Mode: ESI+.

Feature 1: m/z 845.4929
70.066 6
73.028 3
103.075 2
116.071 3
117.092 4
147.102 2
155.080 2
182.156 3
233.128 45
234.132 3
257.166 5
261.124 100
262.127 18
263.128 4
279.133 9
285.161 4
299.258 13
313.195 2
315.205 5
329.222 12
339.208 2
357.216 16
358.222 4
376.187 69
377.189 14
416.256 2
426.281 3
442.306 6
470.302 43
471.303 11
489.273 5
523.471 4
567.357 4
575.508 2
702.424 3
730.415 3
No confident match or formula. RT = 35.6 min

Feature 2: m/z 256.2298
67.054 24 C5H7+
68.058 6
69.070 59 C5H9+
70.073 11
71.049 6 C4H7O+
71.085 7 C5H11+
79.054 6 C6H7+
80.949 6
81.070 100 C6H9+
83.050 7 C5H7O+
83.086 18 C6H11+
84.089 7
84.960 8
85.101 10 C6H13+
91.053 15
93.070 8 C7H9+
95.086 81 C7H11+
97.066 12 C6H9O+
97.101 22 C7H13+
98.978 5
99.079 6
102.020 8
109.102 37 C8H13+
119.086 12 C9H11+
121.101 9 C9H13+
123.117 8 C9H15+
133.104 6
135.117 12 C10H15+
137.094 7
139.114 8
196.111 5
207.017 5
210.125 10
228.036 5
230.099 8
242.093 7
Composition C15H30NO2+; not identified further. RT = 35.0 min

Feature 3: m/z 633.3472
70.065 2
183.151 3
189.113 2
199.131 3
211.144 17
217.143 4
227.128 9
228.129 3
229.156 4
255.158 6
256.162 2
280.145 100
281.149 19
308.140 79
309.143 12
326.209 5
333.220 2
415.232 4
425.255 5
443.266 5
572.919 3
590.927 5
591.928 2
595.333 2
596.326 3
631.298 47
Unknown. RT = 35.3 min

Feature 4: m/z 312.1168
67.054 3
107.085 2
109.102 2
131.996 2
167.061 18 C11H7N2+
168.064 3
185.071 100 C11H9N2O+
186.074 19
187.078 4
195.055 11 C12H7N2O+
198.147 2
199.087 2
209.116 3
213.066 36
214.067 3
283.181 3
284.295 2
312.113 21 C20H14N3O+ (precursor)
Likely formula C20H13N3O ([M+H]+, ion C20H14N3O+). RT = 35.6 min.
Structure candidates for C20H13N3O [M+H]+, most likely first: (1H-Indol-3-yl)(9H-pyrido[3,4-b]indol-1-yl)methanone, O=C(c1c[nH]c2ccccc12)c1nccc2c1[nH]c1ccccc12 (16%); Marinoquinoline F, O=C(c1c[nH]c2ccccc12)c1nc2ccccc2c2cc[nH]c12 (10%); not listed (74%)

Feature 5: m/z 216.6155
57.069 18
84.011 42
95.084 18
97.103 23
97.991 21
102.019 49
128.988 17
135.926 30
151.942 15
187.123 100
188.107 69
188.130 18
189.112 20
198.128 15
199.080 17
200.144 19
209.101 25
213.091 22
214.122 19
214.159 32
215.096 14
No annotation. RT = 33.4 min

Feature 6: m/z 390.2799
71.086 3 C5H11+
81.071 1 C6H9+
95.085 1 C7H11+
123.118 2 C9H15+
149.024 1 C8H5O3+
208.144 1 C11H18N3O+
209.129 7 C11H17N2O2+
210.111 1
210.130 1
218.129 1 C12H16N3O+
219.112 1
223.145 1 C12H19N2O2+
228.145 1
229.046 1
230.193 1
275.174 2
276.197 1 C17H26NO2+
277.202 1
285.010 1
289.191 2 C17H25N2O2+
292.203 10 C16H26N3O2+
293.186 5 C16H25N2O3+
294.190 1
302.186 7 C17H24N3O2+
303.191 1
306.218 6 C17H28N3O2+
307.202 9 C17H27N2O3+
307.223 2
308.204 2
316.203 16 C18H26N3O2+
317.205 4
355.069 1
372.265 2 C22H34N3O2+
376.262 3
388.274 1
390.275 100 C22H36N3O3+ (precursor)
Likely formula C22H35N3O3 ([M+H]+, ion C22H36N3O3+). RT = 34.9 min.
Structure candidates for C22H35N3O3 [M+H]+, most likely first: CCC(C)(C)C(=O)Nc1cc(NC(=O)C(C)(C)C)cc(NC(=O)C(C)(C)C)c1 (14%); CC(C)(C)CC(=O)Nc1cc(NC(=O)C(C)(C)C)cc(NC(=O)C(C)(C)C)c1 (9%); not listed (77%)

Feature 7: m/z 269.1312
67.054 11 C5H7+
69.070 7 C5H9+
71.085 3
79.055 3
81.070 11 C6H9+
83.085 5 C6H11+
85.064 2
86.097 2
93.071 3
95.086 17 C7H11+
96.089 2
97.101 4
107.085 3
109.101 7 C8H13+
123.116 4
130.066 3
133.102 3
139.051 2
182.084 9
183.092 8 C12H11N2+
185.070 6 C11H9N2O+
198.079 15 C12H10N2O+•
199.086 8
209.072 7
217.194 2
223.123 5 C15H15N2+
226.075 100 C13H10N2O2+•
227.078 18
231.073 2
241.134 21 C15H17N2O+
242.137 4
245.088 4
251.201 2
255.109 3
259.105 5
269.128 14 C16H17N2O2+ (precursor)
Likely formula C16H16N2O2 ([M+H]+, ion C16H17N2O2+). RT = 36.0 min.
Structure candidates for C16H16N2O2 [M+H]+, most likely first: CC(C)Cc1nc(C(=O)O)cc2c1[nH]c1ccccc12 (in silico) (7%); CC(C)Cc1cc2c(c(=N)[nH]1)c(=O)oc1ccccc12 (5%); not listed (88%)

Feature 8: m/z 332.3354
58.065 4 C3H8N+
91.054 45 C7H7+
92.057 3
149.060 9
223.064 5
225.042 6
240.269 85 C16H34N+
241.273 12
242.276 3
247.125 2
299.062 3
314.091 3
332.332 100 C23H42N+ (precursor)
Composition C23H42N+; not identified further. Class: Benzene and substituted derivatives. RT = 36.4 min

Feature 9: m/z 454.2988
70.065 7 C4H8N+
71.086 8 C5H11+
81.070 10 C6H9+
83.087 8
95.086 5 C7H11+
121.065 5 C8H9O+
123.116 11
144.081 8 C10H10N+
163.148 5 C12H19+
194.152 4
196.206 6 C13H26N+
201.129 4
210.184 9
220.132 19
221.138 6
240.240 4
282.118 6
282.185 5
282.280 20 C18H36NO+
283.280 6
290.933 5
292.970 5
293.970 6
313.203 4
313.275 100 C19H37O3+
314.279 32
315.282 9
325.193 5 C18H30O3P+
334.211 5
341.280 7
342.126 4
343.180 6
358.156 4
375.335 5
393.244 4
413.263 5
Level 3: LPE 16:0 | C21H44NO7P | [M+H]+. RT = 36.1 min

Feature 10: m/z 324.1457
67.054 6 C5H7+
71.086 5 C5H11+
81.070 43 C6H9+
83.085 7 C6H11+
85.102 7 C6H13+
87.044 5 C4H7O2+
95.086 14 C7H11+
97.065 5 C6H9O+
97.102 5 C7H13+
98.097 11 C6H12N+
107.084 5
110.033 6
115.039 24 C5H7O3+
123.117 100 C9H15+
124.121 12
125.096 7 C8H13O+
133.050 10 C5H9O4+
135.118 5 C10H15+
136.048 4
155.032 85 C5H8NaO4+
181.170 5
187.148 6
197.125 4
201.127 4
207.103 5
209.164 6
211.144 6
225.102 9
226.084 9
227.176 23
277.142 89
278.147 25
279.122 18
280.143 6
284.297 10
317.165 6
Likely formula C14H23NO6 ([M+Na]+, ion C14H23NNaO6+). RT = 35.2 min

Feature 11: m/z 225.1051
84.960 3
86.096 2
91.054 3 C7H7+
95.085 2
101.950 4
114.972 2
169.076 3 C11H9N2+
205.076 5
206.084 35 C14H10N2+•
207.092 73 C14H11N2+
208.095 10
225.103 100 C14H13N2O+ (precursor)
Composition C14H13N2O+; not identified further. RT = 33.9 min

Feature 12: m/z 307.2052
67.054 7 C5H7+
69.034 2
71.049 10 C4H7O+
86.097 3
91.055 2
95.052 3
95.086 2
103.055 2
109.102 2
120.080 29 C8H10N+
121.083 4
131.050 3
148.113 7 C10H14N+
166.123 19 C10H16NO+
167.125 5
175.124 2
176.107 5 C11H14NO+
186.128 2
194.118 28 C11H16NO2+
202.122 4 C13H16NO+
205.133 5 C12H17N2O+
214.122 3
226.159 5 C16H20N+
232.131 2
243.186 6 C16H23N2+
261.196 100 C16H25N2O+
262.199 25
262.215 3
272.164 3
291.061 6
304.300 2
305.118 2
305.298 3
307.201 7 C17H27N2O3+ (precursor)
Best formula C17H26N2O3 as [M+H]+; not identified further. RT = 35.6 min

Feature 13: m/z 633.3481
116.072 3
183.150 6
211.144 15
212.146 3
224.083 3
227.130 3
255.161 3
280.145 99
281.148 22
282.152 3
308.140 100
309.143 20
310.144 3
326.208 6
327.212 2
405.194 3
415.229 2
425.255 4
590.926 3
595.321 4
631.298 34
Unassigned. RT = 35.3 min

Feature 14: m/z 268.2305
67.054 66 C5H7+
69.070 44 C5H9+
71.049 11 C4H7O+
71.085 13 C5H11+
79.055 32 C6H7+
81.070 100 C6H9+
83.086 39 C6H11+
85.065 22 C5H9O+
85.101 15 C6H13+
93.069 52 C7H9+
95.086 75 C7H11+
96.089 7
97.065 18 C6H9O+
97.102 20 C7H13+
101.096 8 C6H13O+
107.086 38 C8H11+
109.101 29 C8H13+
111.082 9
111.117 9 C8H15+
121.101 35 C9H13+
123.117 31 C9H15+
133.100 8
135.031 8
135.117 27 C10H15+
137.133 9 C10H17+
138.135 8
149.133 24 C11H17+
163.149 9 C12H19+
205.196 21 C15H25+
211.111 7
215.177 17
223.206 12 C15H27O+
231.072 8
251.201 56 C16H27O2+
252.205 15
259.104 10
Tentative composition C16H30NO2+. RT = 35.5 min

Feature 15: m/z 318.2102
67.054 5 C5H7+
69.069 3
71.085 2
80.949 2
81.032 3
81.070 3
91.054 3
93.070 13 C7H9+
94.073 3
97.101 3
107.087 3
111.046 2
120.081 100 C8H10N+
121.085 13
135.116 9 C10H15+
149.059 2
166.087 20 C9H12NO2+
188.141 2
195.072 2
197.085 2
197.127 2
203.102 2
210.186 4
215.096 4
225.056 2
227.061 4
237.135 2
241.172 2
244.085 3
256.191 6
271.087 2
277.140 3
286.178 3
297.138 4
315.177 4
318.213 2
Composition C19H28NO3+; not identified further. Class: Carboxylic acids and derivatives. RT = 34.6 min

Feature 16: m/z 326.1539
121.101 3
167.060 3
179.168 3
185.071 22 C11H9N2O+
195.055 11 C12H7N2O+
213.066 33 C12H9N2O2+
214.069 5
224.083 5 C13H10N3O+
262.134 5 C17H16N3+
280.145 100 C17H18N3O+
281.148 23
282.222 3
326.150 5 C18H20N3O3+ (precursor)
Likely formula C18H19N3O3 ([M+H]+, ion C18H20N3O3+). RT = 34.8 min.
Structure candidates for C18H19N3O3 [M+H]+, most likely first: CCC(C)C(NC(=O)c1cc2c(cn1)[nH]c1ccccc12)C(=O)O (5%); CC(C)CC(NC(=O)c1nccc2c1[nH]c1ccccc12)C(=O)O (in silico) (4%); CC(C)CC(NC(=O)c1cc2c(cn1)[nH]c1ccccc12)C(=O)O (3%); not listed (88%)

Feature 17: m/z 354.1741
78.984 8
86.096 5 C5H12N+
101.042 6
115.057 10
123.117 6 C9H15+
189.126 6
199.111 6 C14H15O+
234.092 8 C16H12NO+
234.128 8 C17H16N+
236.107 10 C16H14NO+
236.143 7 C17H18N+
238.122 8
246.093 8
250.123 9 C17H16NO+
252.138 8
254.119 34 C16H16NO2+
255.121 7
260.106 6 C18H14NO+
261.115 13 C18H15NO+•
262.123 100 C18H16NO+
263.128 23
271.097 12 C16H15O4+
274.088 6
276.138 12 C19H18NO+
278.153 22
280.132 17 C18H18NO2+
289.110 63 C19H15NO2+•
290.116 21
290.155 14 C20H20NO+
307.120 19 C19H17NO3+•
308.131 5
310.096 6
318.149 40 C21H20NO2+
319.152 7
336.161 43 C21H22NO3+
337.162 11
Tentative composition C21H24NO4+. RT = 34.8 min

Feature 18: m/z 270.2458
67.054 27 C5H7+
69.070 44 C5H9+
71.086 10 C5H11+
81.070 89 C6H9+
83.085 35 C6H11+
85.064 11 C5H9O+
85.101 14 C6H13+
93.070 23 C7H9+
95.086 100 C7H11+
97.101 16 C7H13+
109.101 91 C8H13+
110.106 15
111.117 13 C8H15+
112.991 13
113.989 10
123.118 47
129.129 9
135.033 11
135.117 20 C10H15+
149.133 21
177.116 8
191.118 14
199.045 11
207.212 22
208.063 13
213.019 10
217.057 9
217.197 9
232.075 11
235.209 17
241.093 17
241.171 9
245.092 17
252.113 10
255.111 18
255.148 9
Composition C16H32NO2+; not identified further. RT = 35.7 min

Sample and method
Mass spectrometer: maXis
Preparation in this study: Cultures grown in DMBgly, KsB, MM9 or R4 media; extracts analysed by LC-MS/MS on a maXis qTOF.
Sample metadata: medium: MM9; run type: medium control
Study: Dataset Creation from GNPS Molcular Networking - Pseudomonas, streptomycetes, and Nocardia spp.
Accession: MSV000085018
